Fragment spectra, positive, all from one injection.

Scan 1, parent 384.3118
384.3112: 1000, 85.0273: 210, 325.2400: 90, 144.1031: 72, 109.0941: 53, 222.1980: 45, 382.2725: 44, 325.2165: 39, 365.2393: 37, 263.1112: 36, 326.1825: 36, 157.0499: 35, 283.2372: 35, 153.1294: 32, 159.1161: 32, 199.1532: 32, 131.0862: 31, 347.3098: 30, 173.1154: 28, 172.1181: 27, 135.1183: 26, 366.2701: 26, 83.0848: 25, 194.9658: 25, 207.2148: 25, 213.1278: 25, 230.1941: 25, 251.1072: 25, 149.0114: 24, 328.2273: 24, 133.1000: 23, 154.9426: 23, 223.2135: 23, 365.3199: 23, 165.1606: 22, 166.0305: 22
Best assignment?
Level 3: CAR 15:1 | C22H41NO4 | [M+H]+. Double-bond position and branching are not determined. RT = 426 s.
Peak formulas, by exact mass: 384.3112 C22H42NO4+ (precursor); 325.2400 C19H33O4+ (C3H9N lost); 159.1161 C12H15+; 157.0499 C7H9O4+; 153.1294 C10H17O+; 144.1031 C7H14NO2+; 135.1183 C10H15+; 133.1000 C10H13+; 131.0862 C10H11+; 85.0273 C4H5O2+; 83.0848 C6H11+

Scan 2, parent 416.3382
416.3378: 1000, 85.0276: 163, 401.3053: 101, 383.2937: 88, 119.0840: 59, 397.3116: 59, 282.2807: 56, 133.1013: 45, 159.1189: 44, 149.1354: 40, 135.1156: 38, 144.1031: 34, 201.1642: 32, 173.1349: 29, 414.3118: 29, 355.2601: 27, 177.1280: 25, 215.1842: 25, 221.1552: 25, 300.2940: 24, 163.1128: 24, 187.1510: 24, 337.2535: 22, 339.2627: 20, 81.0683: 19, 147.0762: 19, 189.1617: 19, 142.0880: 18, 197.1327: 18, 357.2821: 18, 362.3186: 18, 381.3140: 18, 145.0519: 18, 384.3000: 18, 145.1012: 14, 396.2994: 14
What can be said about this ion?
acylcarnitine; CAR 16:0;O; C23H45NO5; [M+H]+. RT = 426 s.
Peak formulas, by exact mass: 416.3378 C23H46NO5+ (precursor); 300.2940 C18H38NO2+; 282.2807 C18H36NO+; 221.1552 C14H21O2+; 201.1642 C15H21+; 197.1327 C15H17+; 177.1280 C12H17O+; 173.1349 C13H17+; 163.1128 C11H15O+; 159.1189 C12H15+; 145.1012 C11H13+; 144.1031 C7H14NO2+; 142.0880 C7H12NO2+; 135.1156 C10H15+; 133.1013 C10H13+; 119.0840 C9H11+; 85.0276 C4H5O2+; 81.0683 C6H9+

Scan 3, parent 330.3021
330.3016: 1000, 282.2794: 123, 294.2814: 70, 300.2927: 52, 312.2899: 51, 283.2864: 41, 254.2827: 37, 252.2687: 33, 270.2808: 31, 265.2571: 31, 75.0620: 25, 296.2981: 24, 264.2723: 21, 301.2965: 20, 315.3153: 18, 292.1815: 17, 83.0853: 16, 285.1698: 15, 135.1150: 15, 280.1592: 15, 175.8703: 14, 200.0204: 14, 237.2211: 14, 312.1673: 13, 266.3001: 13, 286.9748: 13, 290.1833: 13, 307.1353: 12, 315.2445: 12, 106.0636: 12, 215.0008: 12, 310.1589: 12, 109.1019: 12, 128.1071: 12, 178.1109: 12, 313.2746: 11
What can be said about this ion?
The ion is C19H40NO3+. RT = 433 s.
Peak formulas, by exact mass: 330.3016 C19H40NO3+ (precursor); 313.2746 C19H37O3+ (NH3 lost); 312.2899 C19H38NO2+ (H2O lost); 300.2927 C18H38NO2+ (CH2O lost); 294.2814 C19H36NO+ (2 H2O lost); 282.2794 C18H36NO+ (CH4O2 lost); 270.2808 C17H36NO+ (C2H4O2 lost); 264.2723 C18H34N+ (CH6O3 lost); 254.2827 C17H36N+ (C2H4O3 lost); 252.2687 C17H34N+ (C2H6O3 lost); 237.2211 C16H29O+ (C3H11NO2 lost); 128.1071 C7H14NO+; 109.1019 C8H13+; 106.0636 C7H8N+; 83.0853 C6H11+

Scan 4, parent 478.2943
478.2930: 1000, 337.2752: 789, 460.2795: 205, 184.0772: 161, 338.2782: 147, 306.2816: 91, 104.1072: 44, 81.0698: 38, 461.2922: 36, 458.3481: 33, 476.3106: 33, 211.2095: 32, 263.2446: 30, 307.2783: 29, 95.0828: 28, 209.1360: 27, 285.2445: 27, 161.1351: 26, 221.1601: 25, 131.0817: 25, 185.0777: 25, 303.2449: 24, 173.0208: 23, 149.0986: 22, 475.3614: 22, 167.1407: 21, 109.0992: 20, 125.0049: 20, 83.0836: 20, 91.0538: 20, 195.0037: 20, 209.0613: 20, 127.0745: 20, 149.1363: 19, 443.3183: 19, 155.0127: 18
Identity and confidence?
The ion is C23H45NO7P+. Likely class: Glycerophospholipids. RT = 436 s.
Peak formulas, by exact mass: 478.2930 C23H45NO7P+ (precursor); 460.2795 C23H43NO6P+ (H2O lost); 337.2752 C21H37O3+; 306.2816 C20H36NO+; 184.0772 C12H10NO+; 104.1072 C5H14NO+; 81.0698 C6H9+

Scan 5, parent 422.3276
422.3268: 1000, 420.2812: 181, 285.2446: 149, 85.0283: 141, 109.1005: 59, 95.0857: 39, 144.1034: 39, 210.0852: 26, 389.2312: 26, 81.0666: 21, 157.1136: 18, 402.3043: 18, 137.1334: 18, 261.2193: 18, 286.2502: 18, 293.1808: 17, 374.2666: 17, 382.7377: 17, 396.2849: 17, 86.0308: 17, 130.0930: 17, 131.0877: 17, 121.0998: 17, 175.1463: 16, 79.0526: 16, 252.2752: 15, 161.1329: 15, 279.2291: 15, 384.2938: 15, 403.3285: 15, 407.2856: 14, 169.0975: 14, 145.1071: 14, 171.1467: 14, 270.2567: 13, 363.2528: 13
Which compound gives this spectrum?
acylcarnitine; CAR 18:3; C25H43NO4; [M+H]+. RT = 437 s.
Peak formulas, by exact mass: 422.3268 C25H44NO4+ (precursor); 374.2666 C23H36NO3+ (C2H8O lost); 363.2528 C22H35O4+ (C3H9N lost); 285.2446 C17H33O3+; 261.2193 C18H29O+; 161.1329 C12H17+; 144.1034 C7H14NO2+; 137.1334 C10H17+; 131.0877 C10H11+; 121.0998 C9H13+; 109.1005 C8H13+; 95.0857 C7H11+; 85.0283 C4H5O2+; 79.0526 C6H7+

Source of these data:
Sample origin: Mus musculus
Acquired on: maXis
Preparation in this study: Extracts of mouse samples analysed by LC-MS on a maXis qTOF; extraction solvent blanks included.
Model: MUP-uPA
Title: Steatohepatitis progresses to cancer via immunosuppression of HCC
